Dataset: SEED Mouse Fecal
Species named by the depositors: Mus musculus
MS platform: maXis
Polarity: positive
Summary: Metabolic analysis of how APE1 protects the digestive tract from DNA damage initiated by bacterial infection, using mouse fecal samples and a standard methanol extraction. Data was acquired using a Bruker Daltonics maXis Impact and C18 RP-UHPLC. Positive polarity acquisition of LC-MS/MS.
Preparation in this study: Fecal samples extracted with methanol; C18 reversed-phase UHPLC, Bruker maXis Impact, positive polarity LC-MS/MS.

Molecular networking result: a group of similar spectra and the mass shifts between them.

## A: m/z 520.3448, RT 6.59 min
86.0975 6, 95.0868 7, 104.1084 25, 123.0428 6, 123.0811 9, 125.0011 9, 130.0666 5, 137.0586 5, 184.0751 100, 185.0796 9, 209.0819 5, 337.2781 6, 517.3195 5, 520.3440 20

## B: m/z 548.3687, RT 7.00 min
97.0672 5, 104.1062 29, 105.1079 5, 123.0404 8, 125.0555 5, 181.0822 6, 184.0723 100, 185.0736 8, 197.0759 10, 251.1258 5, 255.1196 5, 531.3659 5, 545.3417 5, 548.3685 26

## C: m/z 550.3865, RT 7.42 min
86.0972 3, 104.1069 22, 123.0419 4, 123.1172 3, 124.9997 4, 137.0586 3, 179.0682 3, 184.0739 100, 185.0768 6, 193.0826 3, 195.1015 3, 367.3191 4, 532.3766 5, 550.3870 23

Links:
C - B: 2.0179 (+H2)
C - A: 30.0417 (+C2H6)

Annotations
C: LPC 20:1, C28H56NO7P, [M+H]+; lysophosphatidylcholine by its class-specific fragments.
B: Fragments are those of a lysophosphatidylcholine. Mass fits LPC 20:2, C28H54NO7P, as [M+H]+. The chain is known only by its carbons and double bonds.
A: Main product ions: 123.0811 C8H11O+, 104.1084 C5H14NO+. Lipid: LPC 18:2 (C26H50NO7P, [M+H]+).
